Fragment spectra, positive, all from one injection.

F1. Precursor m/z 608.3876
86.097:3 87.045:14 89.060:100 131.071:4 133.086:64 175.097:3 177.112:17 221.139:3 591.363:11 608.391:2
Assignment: C26H54O14, [M+NH4]+: HO-PEG13-OH or an isomer (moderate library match). OCCOCCOCCOCCOCCOCCOCCOCCOCCOCCOCCOCCOCCO. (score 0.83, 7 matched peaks). Eluted at 5.0 min.
Assigned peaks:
87.045 C4H7O2+
89.060 C4H9O2+
133.086 C6H13O3+
177.112 C8H17O4+
221.139 C10H21O5+
608.391 C26H58NO14+ precursor

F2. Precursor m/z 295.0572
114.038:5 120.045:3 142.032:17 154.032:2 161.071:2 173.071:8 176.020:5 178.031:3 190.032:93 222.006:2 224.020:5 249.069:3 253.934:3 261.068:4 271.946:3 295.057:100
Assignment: Ion formula C13H15N2O2S2+; adduct and structure open. May be an in-source fragment. Estimated probability 0.99. Eluted at 6.4 min.
Assigned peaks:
114.038 C5H8NS+
142.032 C6H8NOS+
173.071 C10H9N2O+
176.020 C6H10NOS2+
190.032 C10H8NOS+
224.020 C10H10NOS2+
261.068 C13H13N2O2S+
295.057 C13H15N2O2S2+ precursor

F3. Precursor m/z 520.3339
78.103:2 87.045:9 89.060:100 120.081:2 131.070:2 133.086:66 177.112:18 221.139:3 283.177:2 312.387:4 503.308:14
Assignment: Level 2: undecaethylene glycol | C22H46O12 | [M+NH4]+ | O(CCOCCO)CCOCCOCCOCCOCCOCCOCCOCCOCCO. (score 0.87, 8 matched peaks). Eluted at 4.8 min.
Assigned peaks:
87.045 C4H7O2+
89.060 C4H9O2+ (piece *CCOCCO)
131.070 C6H11O3+
133.086 C6H13O3+ (piece *CCOCCOCCO)
177.112 C8H17O4+ (piece *CCOCCOCCOCCO)
221.139 C10H21O5+ (piece *CCOCCOCCOCCOCCO)
503.308 C22H47O12+

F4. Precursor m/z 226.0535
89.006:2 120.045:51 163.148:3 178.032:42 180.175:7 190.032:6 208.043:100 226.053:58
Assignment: Ion C10H12NO3S+, likely [M+H]+ of C10H11NO3S; structure open. Estimated probability 0.96. Eluted at 6.7 min.
Assigned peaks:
120.045 C7H6NO+
178.032 C9H8NOS+
190.032 C10H8NOS+
208.043 C10H10NO2S+
226.053 C10H12NO3S+ precursor
Candidates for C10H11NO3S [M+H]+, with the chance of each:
0.05 OCC1N=C(c2ccccc2O)SC1O (in silico)
0.04 Oc1ccccc1C1=NC(C(O)O)CS1 (in silico)
0.03 OCC1(O)CSC(c2ccccc2O)=N1 (in silico)
0.88 not listed

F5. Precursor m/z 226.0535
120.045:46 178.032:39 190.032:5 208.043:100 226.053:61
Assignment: Ion C10H12NO3S+, likely [M+H]+ of C10H11NO3S; structure open. Estimated probability 0.96. Eluted at 5.8 min.
Assigned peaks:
120.045 C7H6NO+
178.032 C9H8NOS+
190.032 C10H8NOS+
208.043 C10H10NO2S+
226.053 C10H12NO3S+ precursor
Candidates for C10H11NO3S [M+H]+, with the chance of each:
0.05 OCC1N=C(c2ccccc2O)SC1O (in silico)
0.04 Oc1ccccc1C1=NC(C(O)O)CS1 (in silico)
0.03 OCC1(O)CSC(c2ccccc2O)=N1 (in silico)
0.88 not listed

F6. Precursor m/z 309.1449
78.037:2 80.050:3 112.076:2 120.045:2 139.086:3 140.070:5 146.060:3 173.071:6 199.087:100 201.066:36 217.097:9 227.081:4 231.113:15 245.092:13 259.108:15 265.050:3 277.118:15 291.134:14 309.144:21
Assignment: Ion C15H21N2O5+, likely [M+H]+ of C15H20N2O5; structure open. Estimated probability 0.97. Eluted at 3.9 min.
Assigned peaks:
140.070 C7H10NO2+
173.071 C10H9N2O+
199.087 C12H11N2O+
217.097 C12H13N2O2+
231.113 C13H15N2O2+
245.092 C13H13N2O3+
259.108 C14H15N2O3+
277.118 C14H17N2O4+
291.134 C15H19N2O4+
309.144 C15H21N2O5+ precursor

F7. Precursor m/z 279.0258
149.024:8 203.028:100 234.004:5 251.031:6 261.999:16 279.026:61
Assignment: Ion C12H11N2O2S2+, likely [M+H]+ of C12H10N2O2S2; structure open. Estimated probability 0.97. Eluted at 6.6 min.
Assigned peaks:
203.028 C10H7N2OS+
234.004 C11H8NOS2+
251.031 C11H11N2OS2+
261.999 C12H8NO2S2+
279.026 C12H11N2O2S2+ precursor
Candidates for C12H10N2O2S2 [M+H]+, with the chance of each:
0.15 Oc1ccccc1-c1nc(C2=NC(O)CS2)cs1 (in silico)
0.85 not listed

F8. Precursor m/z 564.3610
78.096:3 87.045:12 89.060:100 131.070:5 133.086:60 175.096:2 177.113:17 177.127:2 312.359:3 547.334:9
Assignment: [M+NH4]+ of C24H50O13. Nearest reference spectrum dodecaethylene glycol, OCCOCCOCCOCCOCCOCCOCCOCCOCCOCCOCCOCCO; the fit is partial, so an isomer is as likely. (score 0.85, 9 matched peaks). Eluted at 4.9 min.
Assigned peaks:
87.045 C4H7O2+
89.060 C4H9O2+
131.070 C6H11O3+
133.086 C6H13O3+
175.096 C8H15O4+
177.113 C8H17O4+
547.334 C24H51O13+

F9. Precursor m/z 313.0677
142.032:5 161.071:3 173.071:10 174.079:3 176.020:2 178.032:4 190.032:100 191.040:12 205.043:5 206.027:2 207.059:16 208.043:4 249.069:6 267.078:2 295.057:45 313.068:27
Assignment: Ion C13H17N2O3S2+, likely [M+H]+ of C13H16N2O3S2; structure open. Estimated probability 0.97. Eluted at 5.8 min.
Assigned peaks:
142.032 C6H8NOS+
173.071 C10H9N2O+
190.032 C10H8NOS+
191.040 C10H9NOS+•
205.043 C10H9N2OS+
207.059 C10H11N2OS+
249.069 C12H13N2O2S+
295.057 C13H15N2O2S2+
313.068 C13H17N2O3S2+ precursor
Candidates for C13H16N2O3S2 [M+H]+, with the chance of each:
0.18 Oc1ccccc1C1=NC(C2NC(C(O)O)CS2)CS1 (in silico)
0.82 not listed

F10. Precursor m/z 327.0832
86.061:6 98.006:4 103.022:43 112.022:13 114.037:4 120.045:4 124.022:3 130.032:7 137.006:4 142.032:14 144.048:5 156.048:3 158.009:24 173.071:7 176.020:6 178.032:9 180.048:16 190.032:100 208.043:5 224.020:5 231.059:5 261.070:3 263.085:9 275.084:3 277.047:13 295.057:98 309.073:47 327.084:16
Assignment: Ion C14H19N2O3S2+, likely [M+H]+ of C14H18N2O3S2; structure open. Estimated probability 1.00. Eluted at 6.4 min.
Assigned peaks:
86.061 C4H8NO+
103.022 C4H7OS+
112.022 C5H6NS+
120.045 C7H6NO+
130.032 C5H8NOS+
137.006 C7H5OS+
142.032 C6H8NOS+
144.048 C6H10NOS+
158.009 C6H8NS2+
173.071 C10H9N2O+
176.020 C6H10NOS2+
178.032 C9H8NOS+
180.048 C9H10NOS+
190.032 C10H8NOS+
208.043 C10H10NO2S+
224.020 C10H10NOS2+
231.059 C12H11N2OS+
263.085 C13H15N2O2S+
277.047 C13H13N2OS2+
295.057 C13H15N2O2S2+
309.073 C14H17N2O2S2+
327.084 C14H19N2O3S2+ precursor
Candidates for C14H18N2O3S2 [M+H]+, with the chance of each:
0.20 COC(O)C1CSC(C2CSC(c3ccccc3O)=N2)N1 (in silico)
0.80 not listed

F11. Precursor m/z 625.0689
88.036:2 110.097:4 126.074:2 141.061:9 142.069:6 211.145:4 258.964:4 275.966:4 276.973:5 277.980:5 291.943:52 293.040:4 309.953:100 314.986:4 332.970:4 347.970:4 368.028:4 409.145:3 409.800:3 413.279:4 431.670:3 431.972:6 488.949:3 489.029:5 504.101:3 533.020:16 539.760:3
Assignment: No annotation. Eluted at 5.2 min.

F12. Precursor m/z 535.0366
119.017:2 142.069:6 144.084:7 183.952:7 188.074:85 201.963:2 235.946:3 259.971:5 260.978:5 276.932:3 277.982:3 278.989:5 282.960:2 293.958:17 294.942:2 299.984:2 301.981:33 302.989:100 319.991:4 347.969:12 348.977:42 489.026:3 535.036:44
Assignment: Unassigned. Eluted at 6.6 min.

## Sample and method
Organism or sample type: Escherichia coli
Instrument: Q Exactive
Treatment: domoic acid
Method: with iron addition
Strain: Nissle
Material: culture extract
Study: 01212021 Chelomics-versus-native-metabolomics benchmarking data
Tags: siderophore, benchmarking, metal-binding, domoic acid
Accession: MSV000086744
